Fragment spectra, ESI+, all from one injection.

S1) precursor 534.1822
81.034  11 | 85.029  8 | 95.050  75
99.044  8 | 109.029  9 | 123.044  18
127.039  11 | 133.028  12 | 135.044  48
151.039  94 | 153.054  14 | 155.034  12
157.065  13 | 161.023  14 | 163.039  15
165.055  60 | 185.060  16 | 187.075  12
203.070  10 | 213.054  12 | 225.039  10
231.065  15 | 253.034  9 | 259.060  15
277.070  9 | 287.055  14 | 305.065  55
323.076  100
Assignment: Main product ions: 323.076 C15H15O8+, 151.039 C8H7O3+, 95.050 C6H7O+. Ion C22H32NO14+, likely [M+NH4]+ of C22H28O14; structure open. Collision energy 27.5.

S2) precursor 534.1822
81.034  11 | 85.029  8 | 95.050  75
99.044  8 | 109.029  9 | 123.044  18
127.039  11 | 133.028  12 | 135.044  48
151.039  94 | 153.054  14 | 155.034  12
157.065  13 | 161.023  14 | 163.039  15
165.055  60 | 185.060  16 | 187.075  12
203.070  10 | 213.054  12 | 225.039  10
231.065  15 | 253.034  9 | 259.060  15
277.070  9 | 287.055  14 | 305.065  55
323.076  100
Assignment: Fragment formulas: 323.076 C15H15O8+, 151.039 C8H7O3+, 95.050 C6H7O+. Ion C22H32NO14+, likely [M+NH4]+ of C22H28O14; structure open. Collision energy 27.5.

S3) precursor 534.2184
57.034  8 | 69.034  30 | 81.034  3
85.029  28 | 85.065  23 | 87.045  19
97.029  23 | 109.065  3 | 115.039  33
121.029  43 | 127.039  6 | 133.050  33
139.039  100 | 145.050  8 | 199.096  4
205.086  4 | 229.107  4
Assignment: Main product ions: 139.039 C7H7O3+, 133.050 C5H9O4+, 121.029 C7H5O2+, 115.039 C5H7O3+, 85.029 C4H5O2+, 69.034 C4H5O+. Ion C23H36NO13+, likely [M+NH4]+ of C23H32O13; structure open. Class: Fatty Acyls. Collision energy 27.5.

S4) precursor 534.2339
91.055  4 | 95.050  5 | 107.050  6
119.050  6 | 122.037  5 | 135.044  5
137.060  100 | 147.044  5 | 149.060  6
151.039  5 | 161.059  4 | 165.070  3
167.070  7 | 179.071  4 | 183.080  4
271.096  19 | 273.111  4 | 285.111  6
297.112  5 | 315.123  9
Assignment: Ion C27H36NO10+, likely [M+NH4]+ of C27H32O10; structure open. Class: Dibenzylbutane lignans. Collision energy 27.5.
Candidates for C27H32O10 [M+NH4]+, with the chance of each: COc1cc(C(O)C(CO)Oc2ccc(C(O)C(CO)c3ccc(O)c(OC)c3)cc2OC)ccc1O, p=0.44; COc1cc(C(O)C(CO)Oc2ccc(C(O)C(CO)Oc3ccccc3OC)cc2OC)ccc1O, p=0.06; none of these, p=0.50

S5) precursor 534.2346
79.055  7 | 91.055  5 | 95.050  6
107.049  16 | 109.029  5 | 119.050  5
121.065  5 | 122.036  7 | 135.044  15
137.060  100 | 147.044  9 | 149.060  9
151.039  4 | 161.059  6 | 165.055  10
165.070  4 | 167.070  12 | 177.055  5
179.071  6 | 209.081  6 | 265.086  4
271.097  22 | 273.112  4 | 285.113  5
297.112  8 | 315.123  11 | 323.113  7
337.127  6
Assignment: Fragment formulas: 271.097 C16H15O4+, 137.060 C8H9O2+. Ion C27H36NO10+, likely [M+NH4]+ of C27H32O10; structure open. Class: Dibenzylbutane lignans. Collision energy 27.5.
Candidates for C27H32O10 [M+NH4]+, with the chance of each: COc1cc(C(O)C(CO)Oc2ccc(C(O)C(CO)c3ccc(O)c(OC)c3)cc2OC)ccc1O, p=0.44; COc1cc(C(O)C(CO)Oc2ccc(C(O)C(CO)Oc3ccccc3OC)cc2OC)ccc1O, p=0.06; none of these, p=0.50

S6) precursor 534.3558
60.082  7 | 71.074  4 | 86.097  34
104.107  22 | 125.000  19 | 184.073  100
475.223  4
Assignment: Fragment formulas: 184.073 C5H15NO4P+, 125.000 C2H6O4P+, 104.107 C5H14NO+, 86.097 C5H12N+, 60.082 C3H10N+. lysophosphatidylcholine; LPC 19:2; C27H52NO7P; [M+H]+. Double-bond position and branching are not determined. Collision energy 27.5.

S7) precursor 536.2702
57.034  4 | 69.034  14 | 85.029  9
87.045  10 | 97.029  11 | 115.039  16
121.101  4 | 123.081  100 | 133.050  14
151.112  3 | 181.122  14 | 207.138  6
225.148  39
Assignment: Fragments: 225.148 C13H21O3+, 123.081 C8H11O+, 115.039 C5H7O3+. Ion C24H42NO12+, likely [M+NH4]+ of C24H38O12; structure open. Collision energy 27.5.

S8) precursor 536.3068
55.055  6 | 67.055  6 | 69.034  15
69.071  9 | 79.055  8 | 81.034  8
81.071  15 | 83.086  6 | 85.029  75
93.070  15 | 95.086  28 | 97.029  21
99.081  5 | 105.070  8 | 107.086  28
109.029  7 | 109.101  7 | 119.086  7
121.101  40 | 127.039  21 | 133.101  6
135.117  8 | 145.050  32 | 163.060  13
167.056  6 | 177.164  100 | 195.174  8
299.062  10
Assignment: Assigned ions: 177.164 C13H21+, 145.050 C6H9O4+, 121.101 C9H13+, 85.029 C4H5O2+. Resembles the [M+NH4]+ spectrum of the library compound (CC(O)C=CC1C(C)CC(OC2OC(COC3OCC(O)(CO)C3O)C(O)C(O)C2O)CC1(C)C, m/z 524.3065); the precursor differs by +C. So [M+NH4]+ of C25H42O11. The link is tentative. Collision energy 27.5.

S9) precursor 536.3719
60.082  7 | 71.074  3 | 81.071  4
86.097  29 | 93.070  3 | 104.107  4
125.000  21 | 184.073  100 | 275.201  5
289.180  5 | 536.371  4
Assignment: Fragment formulas: 184.073 C5H15NO4P+, 125.000 C2H6O4P+, 86.097 C5H12N+. lysophosphatidylcholine; LPC 19:1; C27H54NO7P; [M+H]+. Collision energy 27.5.

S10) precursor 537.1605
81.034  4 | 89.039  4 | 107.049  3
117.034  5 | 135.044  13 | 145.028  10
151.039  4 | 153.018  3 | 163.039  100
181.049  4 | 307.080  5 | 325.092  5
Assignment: Main product ions: 325.092 C15H17O8+, 181.049 C9H9O4+, 163.039 C9H7O3+, 135.044 C8H7O2+, 107.049 C7H7O+, 81.034 C5H5O+. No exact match. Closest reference: a known compound, C=C1C(O)CC2C(C(=O)O)=COC(OC3OC(COC(=O)C=Cc4ccc(O)cc4)C(O)C(O)C3O)C12 ([M+H]+ 521.1654), shifted by +15.9949 (+O). So [M+H]+ of C25H28O13. Most simply an extra oxygen (hydroxylated or oxidized form), position undetermined. The link is tentative. Collision energy 27.5.

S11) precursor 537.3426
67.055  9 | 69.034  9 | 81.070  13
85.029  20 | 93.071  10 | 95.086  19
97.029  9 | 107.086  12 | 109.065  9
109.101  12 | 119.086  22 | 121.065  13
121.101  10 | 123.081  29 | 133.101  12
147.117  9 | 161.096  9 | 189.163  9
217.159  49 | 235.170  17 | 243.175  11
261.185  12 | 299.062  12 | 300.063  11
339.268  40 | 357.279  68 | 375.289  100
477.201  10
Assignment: Assigned ions: 375.289 C24H39O3+, 357.279 C24H37O2+, 217.159 C15H21O+. Ion C30H49O8+, likely [M+H]+ of C30H48O8; structure open. Collision energy 27.5.

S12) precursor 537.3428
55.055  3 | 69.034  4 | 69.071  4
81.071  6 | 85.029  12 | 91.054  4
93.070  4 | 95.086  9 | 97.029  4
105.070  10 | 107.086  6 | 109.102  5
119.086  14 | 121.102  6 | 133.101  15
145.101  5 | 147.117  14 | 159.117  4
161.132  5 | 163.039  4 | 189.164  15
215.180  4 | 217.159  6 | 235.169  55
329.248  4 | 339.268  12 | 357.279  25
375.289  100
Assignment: Main product ions: 375.289 C24H39O3+, 235.169 C15H23O2+. Ion C30H49O8+, likely [M+H]+ of C30H48O8; structure open. Collision energy 27.5.

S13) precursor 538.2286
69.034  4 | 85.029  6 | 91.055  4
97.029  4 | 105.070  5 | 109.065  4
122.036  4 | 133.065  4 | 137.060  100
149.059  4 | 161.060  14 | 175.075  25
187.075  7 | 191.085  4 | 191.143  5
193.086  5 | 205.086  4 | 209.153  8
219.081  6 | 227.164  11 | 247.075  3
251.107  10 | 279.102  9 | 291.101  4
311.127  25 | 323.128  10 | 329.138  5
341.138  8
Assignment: Fragments: 175.075 C11H11O2+, 137.060 C8H9O2+. C26H32O11, [M+NH4]+: Dehydrodiconiferyl alcohol 4-O-beta-D-glucopyranoside or an isomer (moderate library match). COc1cc(C2Oc3c(OC)cc(C=CCO)cc3C2CO)ccc1OC1OC(CO)C(O)C(O)C1O. Collision energy 27.5.

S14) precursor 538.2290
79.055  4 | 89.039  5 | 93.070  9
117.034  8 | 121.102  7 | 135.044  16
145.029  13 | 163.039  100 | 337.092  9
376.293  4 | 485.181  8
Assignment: Fragments: 163.039 C9H7O3+, 145.029 C9H5O2+, 135.044 C8H7O2+, 93.070 C7H9+. Ion C26H36NO11+, likely [M+NH4]+ of C26H32O11; structure open. Collision energy 27.5.

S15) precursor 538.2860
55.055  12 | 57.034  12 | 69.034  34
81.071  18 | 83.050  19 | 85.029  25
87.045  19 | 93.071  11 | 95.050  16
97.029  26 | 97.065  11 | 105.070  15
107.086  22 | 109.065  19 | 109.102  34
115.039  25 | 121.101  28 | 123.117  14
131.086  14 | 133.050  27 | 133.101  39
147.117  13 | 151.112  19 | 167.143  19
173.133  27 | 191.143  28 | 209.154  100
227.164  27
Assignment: Fragment formulas: 209.154 C13H21O2+, 133.101 C10H13+, 109.102 C8H13+. Ion C24H44NO12+, likely [M+NH4]+ of C24H40O12; structure open. Collision energy 27.5.

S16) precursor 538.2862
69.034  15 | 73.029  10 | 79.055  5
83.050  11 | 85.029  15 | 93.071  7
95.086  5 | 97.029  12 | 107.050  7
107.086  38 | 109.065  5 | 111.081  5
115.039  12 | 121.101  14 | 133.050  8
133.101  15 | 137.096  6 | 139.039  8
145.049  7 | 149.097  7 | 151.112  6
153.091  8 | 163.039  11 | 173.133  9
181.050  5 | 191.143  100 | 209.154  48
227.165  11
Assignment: Peaks explained: 209.154 C13H21O2+, 191.143 C13H19O+, 107.086 C8H11+. [M+NH4]+ of C24H40O12; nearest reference CC(C=CC1(O)C(C)CC(=O)CC1(C)C)OC1OC(COC2OCC(O)C(O)C2O)C(O)C(O)C1O, or a close isomer. Collision energy 27.5.

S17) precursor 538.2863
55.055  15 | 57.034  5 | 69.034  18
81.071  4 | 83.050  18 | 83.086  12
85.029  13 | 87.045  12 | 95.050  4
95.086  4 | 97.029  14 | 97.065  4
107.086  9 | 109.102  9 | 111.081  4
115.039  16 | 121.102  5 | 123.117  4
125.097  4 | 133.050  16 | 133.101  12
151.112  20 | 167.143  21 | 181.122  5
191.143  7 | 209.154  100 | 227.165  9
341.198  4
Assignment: Fragments: 209.154 C13H21O2+, 167.143 C11H19O+, 151.112 C10H15O+, 83.050 C5H7O+. Ion C24H44NO12+, likely [M+NH4]+ of C24H40O12; structure open. Collision energy 27.5.

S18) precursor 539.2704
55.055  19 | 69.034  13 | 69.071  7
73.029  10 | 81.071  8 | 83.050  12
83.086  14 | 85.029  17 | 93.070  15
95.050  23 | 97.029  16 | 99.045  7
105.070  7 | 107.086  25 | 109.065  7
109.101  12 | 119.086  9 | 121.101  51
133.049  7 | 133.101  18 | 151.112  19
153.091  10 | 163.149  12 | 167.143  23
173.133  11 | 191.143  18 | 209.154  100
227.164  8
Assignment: Assigned ions: 209.154 C13H21O2+, 121.101 C9H13+, 107.086 C8H11+. Ion formula C24H43O13+; adduct and structure open. Collision energy 27.5.

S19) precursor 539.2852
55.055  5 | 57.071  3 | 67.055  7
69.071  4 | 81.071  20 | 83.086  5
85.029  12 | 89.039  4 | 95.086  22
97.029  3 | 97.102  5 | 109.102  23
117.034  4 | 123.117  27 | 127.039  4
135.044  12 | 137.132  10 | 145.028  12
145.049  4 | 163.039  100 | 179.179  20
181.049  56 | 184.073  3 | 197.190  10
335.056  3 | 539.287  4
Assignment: Ion formula C28H43O10+; adduct and structure open. Collision energy 27.5.

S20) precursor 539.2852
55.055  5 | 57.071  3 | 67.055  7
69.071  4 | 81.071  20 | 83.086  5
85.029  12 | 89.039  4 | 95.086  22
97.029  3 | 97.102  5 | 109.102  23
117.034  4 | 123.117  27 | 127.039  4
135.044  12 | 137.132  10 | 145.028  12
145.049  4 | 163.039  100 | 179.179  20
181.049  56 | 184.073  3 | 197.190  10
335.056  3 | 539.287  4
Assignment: Main product ions: 181.049 C9H9O4+, 163.039 C9H7O3+. Ion formula C28H43O10+; adduct and structure open. Collision energy 27.5.

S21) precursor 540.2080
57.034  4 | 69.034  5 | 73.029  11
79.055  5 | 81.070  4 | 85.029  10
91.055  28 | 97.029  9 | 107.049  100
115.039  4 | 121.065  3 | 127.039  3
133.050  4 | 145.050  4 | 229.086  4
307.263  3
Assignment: Fragment formulas: 107.049 C7H7O+, 91.055 C7H7+. Ion C25H34NO12+, likely [M+NH4]+ of C25H30O12; structure open. Collision energy 27.5.

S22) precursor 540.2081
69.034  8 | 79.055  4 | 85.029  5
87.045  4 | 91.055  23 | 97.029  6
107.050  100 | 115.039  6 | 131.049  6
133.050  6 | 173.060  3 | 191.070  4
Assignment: Fragment formulas: 107.050 C7H7O+, 91.055 C7H7+. Ion C25H34NO12+, likely [M+NH4]+ of C25H30O12; structure open. Collision energy 27.5.
Candidates for C25H30O12 [M+NH4]+, with the chance of each: O=C(OCc1ccccc1OC1OC(COC2OCC(O)(CO)C2O)C(O)C(O)C1O)c1ccccc1 (in silico), p=0.12; none of these, p=0.88
